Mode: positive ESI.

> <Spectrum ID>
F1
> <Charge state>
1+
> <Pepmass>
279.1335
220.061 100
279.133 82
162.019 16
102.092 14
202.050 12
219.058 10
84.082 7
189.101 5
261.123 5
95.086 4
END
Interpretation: Ion formula probably C14H19N2O4+. Observed at 2.2 min.
Peaks: 84.082 C5H10N+ loss of C9H9NO4; 95.086 C7H11+ loss of C7H8N2O4; 102.092 C5H12NO+ loss of C9H7NO3; 202.050 C11H8NO3+ loss of C3H11NO; 220.061 C11H10NO4+ loss of C3H9N; 261.123 C14H17N2O3+ loss of H2O; 279.133 C14H19N2O4+ precursor
Candidates for C14H19N2O4 [M]+, with the chance of each: 0.06 C[N+](C)(C)CC(O)CC(=O)Oc1ccccc1N=C=O (in silico); 0.04 C[N+](C)(C)CC(O)CC(=O)Oc1cccc(N=C=O)c1 (in silico); 0.90 none of these

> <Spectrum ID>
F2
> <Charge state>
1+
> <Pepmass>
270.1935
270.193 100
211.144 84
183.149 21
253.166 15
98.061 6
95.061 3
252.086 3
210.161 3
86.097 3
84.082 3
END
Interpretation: Ion C12H24N5O2+, likely [M+H]+ of C12H23N5O2; structure open. Class: Carboxylic acids and derivatives. Observed at 2.2 min.
Peaks: 98.061 C5H8NO+ loss of C7H16N4O; 183.149 C10H19N2O+ loss of C2H5N3O; 211.144 C11H19N2O2+ loss of CH5N3; 253.166 C12H21N4O2+ loss of NH3; 270.193 C12H24N5O2+ precursor
Candidates for C12H23N5O2 [M+H]+, with the chance of each: 0.42 cyclo(L-Leu-Arg), CC(C)CC1NC(=O)C(CCCNC(=N)N)NC1=O; 0.08 CCC(C)C1NC(=O)C(CCCNC(=N)N)NC1=O (in silico); 0.50 none of these

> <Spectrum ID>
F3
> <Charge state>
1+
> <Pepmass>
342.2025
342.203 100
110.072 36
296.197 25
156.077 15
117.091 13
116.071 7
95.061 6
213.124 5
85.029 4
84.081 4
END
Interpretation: Ion formula probably C16H28N3O5+. Observed at 2.2 min.
Peaks: 84.081 C5H10N+; 85.029 C4H5O2+; 95.061 C5H7N2+; 110.072 C5H8N3+; 116.071 C5H10NO2+; 117.091 C6H13O2+; 156.077 C6H10N3O2+ loss of C10H18O3; 213.124 C10H17N2O3+ loss of C6H11NO2; 296.197 C15H26N3O3+ loss of CH2O2; 342.203 C16H28N3O5+ precursor

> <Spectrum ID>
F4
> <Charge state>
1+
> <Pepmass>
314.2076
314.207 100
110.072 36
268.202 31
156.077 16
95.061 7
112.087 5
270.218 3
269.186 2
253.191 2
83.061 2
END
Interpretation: Level 3: related to the [M+H]+ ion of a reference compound, CCCCCCCC(C)NC(Cc1cnc[nH]1)C(=O)O, with +O2 (+31.9898 Da). That gives C15H27N3O4 ([M+H]+). Reads as two more oxygens. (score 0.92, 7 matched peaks). Observed at 2.3 min.
Peaks: 83.061 C4H7N2+; 95.061 C5H7N2+; 110.072 C5H8N3+; 112.087 C5H10N3+; 156.077 C6H10N3O2+ loss of C9H18O2; 268.202 C14H26N3O2+ loss of CH2O2; 270.218 C14H28N3O2+ loss of CO2; 314.207 C15H28N3O4+ precursor

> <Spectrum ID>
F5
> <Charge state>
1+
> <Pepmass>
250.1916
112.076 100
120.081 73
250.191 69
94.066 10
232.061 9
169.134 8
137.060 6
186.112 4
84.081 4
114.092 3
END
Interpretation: Composition C14H24N3O+; not identified further. Observed at 2.3 min.
Peaks: 84.081 C5H10N+ loss of C9H14N2O; 94.066 C6H8N+ loss of C8H16N2O; 112.076 C6H10NO+ loss of C8H14N2; 120.081 C8H10N+ loss of C6H14N2O; 169.134 C9H17N2O+ loss of C5H7N; 250.191 C14H24N3O+ precursor

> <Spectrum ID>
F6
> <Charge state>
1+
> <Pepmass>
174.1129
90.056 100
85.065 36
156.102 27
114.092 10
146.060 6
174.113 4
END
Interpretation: Ion C8H16NO3+, likely [M+H]+ of C8H15NO3; structure open. Observed at 2.3 min.
Peaks: 85.065 C5H9O+ loss of C3H7NO2; 90.056 C3H8NO2+ loss of C5H8O; 114.092 C6H12NO+ loss of C2H4O2; 156.102 C8H14NO2+ loss of H2O; 174.113 C8H16NO3+ precursor

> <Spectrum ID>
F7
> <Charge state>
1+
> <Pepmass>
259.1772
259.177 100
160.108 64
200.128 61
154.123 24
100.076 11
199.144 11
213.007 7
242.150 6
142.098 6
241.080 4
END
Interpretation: Ion C11H23N4O3+, likely [M+H]+ of C11H22N4O3; structure open. Class: Carboxylic acids and derivatives. Observed at 2.4 min.
Peaks: 100.076 C5H10NO+ loss of C6H13N3O2; 142.098 C6H12N3O+ loss of C5H11NO2; 154.123 C9H16NO+ loss of C2H7N3O2; 160.108 C6H14N3O2+ loss of C5H9NO; 199.144 C10H19N2O2+ loss of CH4N2O; 200.128 C10H18NO3+ loss of CH5N3; 242.150 C11H20N3O3+ loss of NH3; 259.177 C11H23N4O3+ precursor
Candidates for C11H22N4O3 [M+H]+, with the chance of each: 0.19 CC(C)C(NC(=O)CCCCNC(=N)N)C(=O)O (in silico); 0.81 none of these

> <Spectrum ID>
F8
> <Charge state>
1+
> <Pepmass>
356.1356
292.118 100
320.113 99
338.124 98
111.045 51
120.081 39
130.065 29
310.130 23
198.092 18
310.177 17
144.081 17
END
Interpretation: Ion C16H22NO8+, likely [M+H]+ of C16H21NO8; structure open. Class: Carboxylic acids and derivatives. Observed at 2.4 min.
Peaks: 111.045 C6H7O2+; 120.081 C8H10N+; 130.065 C9H8N+; 144.081 C10H10N+; 198.092 C13H12NO+ loss of C3H10O7; 292.118 C15H18NO5+ loss of CH2O2 + H2O; 310.130 C15H20NO6+ loss of CH2O2; 320.113 C16H18NO6+ loss of 2 H2O; 338.124 C16H20NO7+ loss of H2O
Candidates for C16H21NO8 [M+H]+, with the chance of each: 0.10 COC1C(C(=O)NC(Cc2ccccc2)C(=O)O)OC(O)C(O)C1O (in silico); 0.03 COC1C(O)OC(C(=O)NC(Cc2ccccc2)C(=O)O)C(O)C1O (in silico); 0.87 none of these

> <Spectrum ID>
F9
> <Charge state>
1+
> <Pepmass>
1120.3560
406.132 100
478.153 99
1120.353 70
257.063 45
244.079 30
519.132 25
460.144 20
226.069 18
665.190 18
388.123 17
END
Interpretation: No annotation. Observed at 2.4 min.

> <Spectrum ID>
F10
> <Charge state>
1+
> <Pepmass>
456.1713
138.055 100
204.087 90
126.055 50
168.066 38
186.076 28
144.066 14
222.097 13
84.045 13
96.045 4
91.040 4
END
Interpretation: Composition C17H30NO13+; not identified further. Class: Organooxygen compounds. Observed at 2.4 min.
Peaks: 84.045 C4H6NO+; 96.045 C5H6NO+; 126.055 C6H8NO2+; 138.055 C7H8NO2+; 144.066 C6H10NO3+; 168.066 C8H10NO3+; 186.076 C8H12NO4+; 204.087 C8H14NO5+; 222.097 C8H16NO6+

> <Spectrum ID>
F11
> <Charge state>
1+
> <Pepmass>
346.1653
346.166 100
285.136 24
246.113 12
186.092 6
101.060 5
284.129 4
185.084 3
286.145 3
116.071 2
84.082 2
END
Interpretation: Ion C19H24NO5+; neutral C19H23NO5, RDBE 9; structure open. Observed at 2.4 min.
Peaks: 84.082 C5H10N+; 101.060 C5H9O2+; 116.071 C5H10NO2+; 185.084 C12H11NO+•; 186.092 C12H12NO+ loss of C7H12O4; 246.113 C14H16NO3+ loss of C5H8O2; 284.129 C17H18NO3+ loss of C2H6O2; 285.136 C17H19NO3+•; 286.145 C17H20NO3+ loss of C2H4O2; 346.166 C19H24NO5+ precursor

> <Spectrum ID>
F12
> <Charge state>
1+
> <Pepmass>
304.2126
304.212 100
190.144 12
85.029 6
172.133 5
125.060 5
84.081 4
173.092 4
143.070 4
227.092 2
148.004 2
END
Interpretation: Level 3: CAR 8:0;O | C15H29NO5 | [M+H]+. Only the carbons, unsaturation and extra oxygens of the chain are known. Observed at 2.4 min.
Peaks: 84.081 C5H10N+; 85.029 C4H5O2+; 125.060 C7H9O2+ loss of C8H21NO3; 143.070 C7H11O3+ loss of C8H19NO2; 172.133 C9H18NO2+ loss of C6H12O3; 190.144 C9H20NO3+ loss of C6H10O2; 304.212 C15H30NO5+ precursor

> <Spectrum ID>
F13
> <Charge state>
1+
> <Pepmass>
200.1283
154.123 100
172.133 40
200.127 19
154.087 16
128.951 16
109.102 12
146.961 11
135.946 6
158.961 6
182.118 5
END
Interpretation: Composition C10H18NO3+; not identified further. Observed at 2.5 min.
Peaks: 109.102 C8H13+ loss of C2H5NO3; 154.087 C8H12NO2+ loss of C2H6O; 154.123 C9H16NO+ loss of CH2O2; 172.133 C9H18NO2+ loss of CO; 182.118 C10H16NO2+ loss of H2O; 200.127 C10H18NO3+ precursor

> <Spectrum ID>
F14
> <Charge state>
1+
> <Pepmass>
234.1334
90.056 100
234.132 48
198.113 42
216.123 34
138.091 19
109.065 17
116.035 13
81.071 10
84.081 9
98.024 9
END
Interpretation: Ion C10H20NO5+, likely [M+H]+ of C10H19NO5; structure open. Observed at 2.5 min.
Peaks: 81.071 C6H9+ loss of C4H11NO5; 84.081 C5H10N+ loss of C5H10O5; 90.056 C3H8NO2+ loss of C7H12O3; 98.024 C4H4NO2+ loss of C6H16O3; 109.065 C7H9O+ loss of C3H11NO4; 116.035 C4H6NO3+ loss of C6H14O2; 138.091 C8H12NO+ loss of C2H8O4; 198.113 C10H16NO3+ loss of 2 H2O; 216.123 C10H18NO4+ loss of H2O; 234.132 C10H20NO5+ precursor
Candidates for C10H19NO5 [M+H]+, with the chance of each: 0.35 CC(O)C(C)(C)C(O)C(=O)NCCC(=O)O; 0.65 none of these

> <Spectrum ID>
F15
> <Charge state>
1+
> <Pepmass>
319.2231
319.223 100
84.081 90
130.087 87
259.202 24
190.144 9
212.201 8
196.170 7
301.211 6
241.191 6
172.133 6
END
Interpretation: Ion C15H31N2O5+, likely [M+H]+ of C15H30N2O5; structure open. Class: Carboxylic acids and derivatives. Observed at 2.5 min.
Peaks: 84.081 C5H10N+; 130.087 C6H12NO2+ loss of C9H19NO3; 172.133 C9H18NO2+ loss of C6H13NO3; 190.144 C9H20NO3+ loss of C6H11NO2; 196.170 C12H22NO+ loss of C3H9NO4; 212.201 C13H26NO+ loss of C2H5NO4; 241.191 C13H25N2O2+ loss of C2H6O3; 259.202 C13H27N2O3+ loss of C2H4O2; 319.223 C15H31N2O5+ precursor

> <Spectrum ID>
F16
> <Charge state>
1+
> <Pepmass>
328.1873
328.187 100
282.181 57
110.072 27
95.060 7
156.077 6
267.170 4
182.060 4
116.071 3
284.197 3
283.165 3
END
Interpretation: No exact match. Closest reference: a known compound, CCCCCCCCC(=O)NC(Cc1c[nH]cn1)C(=O)O ([M+H]+ 296.1969), shifted by +31.9898 (+O2). That gives C15H25N3O5 ([M+H]+). Likely change: two more oxygens. Treat the relationship as a lead only. Observed at 2.5 min.
Peaks: 95.060 C5H7N2+; 110.072 C5H8N3+; 116.071 C5H10NO2+; 156.077 C6H10N3O2+ loss of C9H16O3; 267.170 C14H23N2O3+ loss of CH3NO2; 282.181 C14H24N3O3+ loss of CH2O2; 283.165 C14H23N2O4+ loss of CH3NO; 284.197 C14H26N3O3+ loss of CO2; 328.187 C15H26N3O5+ precursor

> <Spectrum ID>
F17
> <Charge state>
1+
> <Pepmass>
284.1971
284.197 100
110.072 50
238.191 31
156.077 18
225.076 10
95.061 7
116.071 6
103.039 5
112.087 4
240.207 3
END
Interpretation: Level 3: related to the [M+H]+ ion of a known compound, CCCCCC(CC)NC(Cc1cnc[nH]1)C(=O)O, with +O (+15.9949 Da). Formula C14H25N3O3, [M+H]+. Probably an extra oxygen (hydroxylated or oxidized form); the site is not known. Treat the relationship as a lead only. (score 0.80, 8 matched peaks). Observed at 2.5 min.
Peaks: 95.061 C5H7N2+ loss of C9H19NO3; 110.072 C5H8N3+ loss of C9H18O3; 112.087 C5H10N3+ loss of C9H16O3; 156.077 C6H10N3O2+ loss of C8H16O; 238.191 C13H24N3O+ loss of CH2O2; 240.207 C13H26N3O+ loss of CO2; 284.197 C14H26N3O3+ precursor

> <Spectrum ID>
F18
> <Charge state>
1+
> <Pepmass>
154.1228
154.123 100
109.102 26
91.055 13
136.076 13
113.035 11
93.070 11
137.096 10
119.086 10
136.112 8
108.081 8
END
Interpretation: Composition C9H16NO+; not identified further. Observed at 2.5 min.
Peaks: 91.055 C7H7+ loss of C2H9NO; 93.070 C7H9+ loss of C2H7NO; 108.081 C7H10N+ loss of C2H6O; 109.102 C8H13+ loss of CH3NO; 119.086 C9H11+ loss of H2O + NH3; 136.112 C9H14N+ loss of H2O; 137.096 C9H13O+ loss of NH3; 154.123 C9H16NO+ precursor
Candidates for C9H17NO2 [M+H-H2O]+, with the chance of each: 0.18 gabapentin, NCC1(CC(=O)O)CCCCC1; 0.03 2-aminonon-5-enoic acid, CCCC=CCCC(N)C(=O)O; 0.79 none of these

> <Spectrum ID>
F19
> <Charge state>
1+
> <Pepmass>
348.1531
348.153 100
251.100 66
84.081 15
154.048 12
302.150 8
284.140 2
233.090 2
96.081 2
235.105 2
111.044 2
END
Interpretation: Ion C15H23N3NaO5+, likely [M+Na]+ of C15H23N3O5; structure open. Observed at 2.7 min.
Peaks: 84.081 C5H10N+; 154.048 C5H9NNaO3+ loss of C10H14N2O2; 251.100 C10H16N2NaO4+ loss of C5H7NO; 348.153 C15H23N3NaO5+ precursor
Candidates for C15H23N3O5 [M+Na]+, with the chance of each: 0.20 O=C(O)C1CCCN1C(=O)C1CCCN1C(=O)C1CC(O)CN1; 0.09 CC(=O)NC(C)C(=O)N1CCCC1C(=O)N1CCCC1C(=O)O (in silico); 0.71 none of these

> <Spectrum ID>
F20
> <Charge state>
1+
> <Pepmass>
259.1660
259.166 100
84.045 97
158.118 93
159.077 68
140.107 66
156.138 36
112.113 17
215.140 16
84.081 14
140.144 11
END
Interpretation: Composition C12H23N2O4+; not identified further. Observed at 2.7 min.
Peaks: 84.045 C4H6NO+ loss of C8H17NO3; 84.081 C5H10N+ loss of C7H13NO4; 112.113 C7H14N+ loss of C5H9NO4; 140.107 C8H14NO+ loss of C4H9NO3; 140.144 C9H18N+ loss of C3H5NO4; 156.138 C9H18NO+ loss of C3H5NO3; 158.118 C8H16NO2+ loss of C4H7NO2; 159.077 C6H11N2O3+ loss of C6H12O; 215.140 C10H19N2O3+ loss of C2H4O; 259.166 C12H23N2O4+ precursor

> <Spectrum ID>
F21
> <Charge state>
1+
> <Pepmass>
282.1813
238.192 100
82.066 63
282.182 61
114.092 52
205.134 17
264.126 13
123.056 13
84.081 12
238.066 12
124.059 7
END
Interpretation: Best formula C14H23N3O3 as [M+H]+; not identified further. Observed at 2.8 min.
Peaks: 82.066 C5H8N+; 84.081 C5H10N+ loss of C9H14N2O3; 114.092 C6H12NO+ loss of C8H12N2O2; 123.056 C6H7N2O+ loss of C8H17NO2; 205.134 C12H17N2O+ loss of C2H7NO2; 238.192 C13H24N3O+ loss of CO2; 282.182 C14H24N3O3+ precursor

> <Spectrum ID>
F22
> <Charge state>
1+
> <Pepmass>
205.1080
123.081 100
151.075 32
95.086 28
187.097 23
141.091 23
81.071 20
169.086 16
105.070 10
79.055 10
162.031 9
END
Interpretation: Ion C9H17O5+, likely [M+H]+ of C9H16O5; structure open. Observed at 2.8 min.
Peaks: 79.055 C6H7+ loss of C3H10O5; 81.071 C6H9+ loss of C3H8O5; 95.086 C7H11+ loss of C2H6O5; 105.070 C8H9+ loss of CH8O5; 123.081 C8H11O+ loss of CH6O4; 141.091 C8H13O2+ loss of CH2O2 + H2O; 151.075 C9H11O2+ loss of 3 H2O; 169.086 C9H13O3+ loss of 2 H2O; 187.097 C9H15O4+ loss of H2O
Candidates for C9H16O5 [M+H]+, with the chance of each: 0.15 4-hydroxynonanedioic acid, O=C(O)CCCCC(O)CCC(=O)O; 0.08 3-hydroxynonanedioic acid, O=C(O)CCCCCC(O)CC(=O)O (in silico); 0.07 2-hydroxynonanedioic acid, O=C(O)CCCCCCC(O)C(=O)O; 0.70 none of these

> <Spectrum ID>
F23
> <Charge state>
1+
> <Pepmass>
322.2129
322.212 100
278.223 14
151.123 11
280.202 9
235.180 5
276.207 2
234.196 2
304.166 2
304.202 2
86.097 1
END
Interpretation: Ion formula probably C17H28N3O3+. Observed at 2.8 min.
Peaks: 86.097 C5H12N+; 151.123 C9H15N2+ loss of C8H13NO3; 234.196 C14H24N3+ loss of C3H4O3; 235.180 C14H23N2O+ loss of C3H5NO2; 276.207 C16H26N3O+ loss of CH2O2; 278.223 C16H28N3O+ loss of CO2; 280.202 C15H26N3O2+ loss of C2H2O; 304.202 C17H26N3O2+ loss of H2O; 322.212 C17H28N3O3+ precursor
Candidates for C17H27N3O3 [M+H]+, with the chance of each: 0.16 CC(=O)NC(CCCCNCCCCc1cccnc1)C(=O)O (in silico); 0.84 none of these

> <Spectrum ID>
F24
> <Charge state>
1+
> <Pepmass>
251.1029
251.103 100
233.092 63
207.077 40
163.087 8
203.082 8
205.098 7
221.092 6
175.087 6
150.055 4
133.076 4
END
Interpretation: Composition C12H15N2O4+; not identified further. Observed at 2.8 min.
Peaks: 133.076 C8H9N2+ loss of C4H6O4; 150.055 C8H8NO2+ loss of C4H7NO2; 163.087 C9H11N2O+ loss of C3H4O3; 175.087 C10H11N2O+ loss of C2H4O3; 203.082 C11H11N2O2+ loss of CH4O2; 205.098 C11H13N2O2+ loss of CH2O2; 207.077 C10H11N2O3+ loss of C2H4O; 221.092 C11H13N2O3+ loss of CH2O; 233.092 C12H13N2O3+ loss of H2O; 251.103 C12H15N2O4+ precursor

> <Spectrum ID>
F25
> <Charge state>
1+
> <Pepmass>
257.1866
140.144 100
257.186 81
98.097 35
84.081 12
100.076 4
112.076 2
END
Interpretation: Ion C13H25N2O3+, likely [M+H]+ of C13H24N2O3; structure open. Observed at 2.9 min.
Peaks: 84.081 C5H10N+ loss of C8H15NO3; 98.097 C6H12N+ loss of C7H13NO3; 140.144 C9H18N+ loss of C4H7NO3; 257.186 C13H25N2O3+ precursor

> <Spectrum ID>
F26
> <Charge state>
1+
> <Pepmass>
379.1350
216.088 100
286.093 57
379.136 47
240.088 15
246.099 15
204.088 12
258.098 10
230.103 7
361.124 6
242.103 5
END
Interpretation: Ion C15H19N6O6+, likely [M+H]+ of C15H18N6O6; structure open. Observed at 2.9 min.
Peaks: 286.093 C13H12N5O3+ loss of C2H7NO3; 379.136 C15H19N6O6+ precursor
Candidates for C15H18N6O6 [M+H]+, with the chance of each: 0.22 COC(=O)NC(C(=O)O)C(O)Cc1c(C)nc2n(C)c3nc[nH]c3c(=O)n12 (in silico); 0.78 none of these

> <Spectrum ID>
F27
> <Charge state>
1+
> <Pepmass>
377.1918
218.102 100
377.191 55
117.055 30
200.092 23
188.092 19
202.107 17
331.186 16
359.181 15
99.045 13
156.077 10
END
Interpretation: Ion C16H29N2O8+, likely [M+H]+ of C16H28N2O8; structure open. Class: Carboxylic acids and derivatives. Observed at 3.0 min.
Peaks: 99.045 C5H7O2+; 117.055 C5H9O3+; 188.092 C8H14NO4+ loss of C8H15NO4; 200.092 C9H14NO4+ loss of C7H15NO4; 202.107 C9H16NO4+ loss of C7H13NO4; 218.102 C9H16NO5+ loss of C7H13NO3; 331.186 C15H27N2O6+ loss of CH2O2; 359.181 C16H27N2O7+ loss of H2O; 377.191 C16H29N2O8+ precursor

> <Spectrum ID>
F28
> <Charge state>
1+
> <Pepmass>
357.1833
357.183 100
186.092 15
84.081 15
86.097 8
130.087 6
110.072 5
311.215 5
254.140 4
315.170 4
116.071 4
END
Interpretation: Composition C20H25N2O4+; not identified further. Observed at 3.0 min.
Peaks: 84.081 C5H10N+; 86.097 C5H12N+; 116.071 C5H10NO2+; 130.087 C6H12NO2+; 186.092 C12H12NO+ loss of C8H13NO3; 254.140 C13H20NO4+ loss of C7H5N; 315.170 C18H23N2O3+ loss of C2H2O; 357.183 C20H25N2O4+ precursor

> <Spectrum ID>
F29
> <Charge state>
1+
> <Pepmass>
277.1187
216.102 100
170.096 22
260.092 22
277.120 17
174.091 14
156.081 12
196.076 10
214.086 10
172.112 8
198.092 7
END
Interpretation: Composition C14H17N2O4+; not identified further. Observed at 3.0 min.
Peaks: 156.081 C11H10N+ loss of C3H7NO4; 170.096 C12H12N+ loss of C2H5NO4; 172.112 C12H14N+ loss of C2H3NO4; 174.091 C11H12NO+ loss of C3H5NO3; 196.076 C13H10NO+ loss of CH7NO3; 198.092 C13H12NO+ loss of CH5NO3; 214.086 C13H12NO2+ loss of CH5NO2; 216.102 C13H14NO2+ loss of CH3NO2; 260.092 C14H14NO4+ loss of NH3; 277.120 C14H17N2O4+ precursor
Candidates for C14H16N2O4 [M+H]+, with the chance of each: 0.10 O=C(O)CC(NCCc1c[nH]c2ccccc12)C(=O)O; 0.90 none of these

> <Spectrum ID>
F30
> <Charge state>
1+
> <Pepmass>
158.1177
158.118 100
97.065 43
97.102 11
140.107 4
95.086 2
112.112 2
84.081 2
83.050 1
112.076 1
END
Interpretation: Composition C8H16NO2+; not identified further. Observed at 3.0 min.
Peaks: 95.086 C7H11+ loss of CH5NO2; 97.065 C6H9O+ loss of C2H7NO; 97.102 C7H13+ loss of CH3NO2; 140.107 C8H14NO+ loss of H2O; 158.118 C8H16NO2+ precursor

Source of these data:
Organism: Mus musculus
Acquired on: Q Exactive
Preparation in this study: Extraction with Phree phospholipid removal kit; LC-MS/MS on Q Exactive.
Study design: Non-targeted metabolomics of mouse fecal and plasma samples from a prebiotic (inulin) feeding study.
Extract: Phree phospholipid removal kit
Treatment: inulin prebiotic
Material: feces
Title: Plasma and Fecal Samples
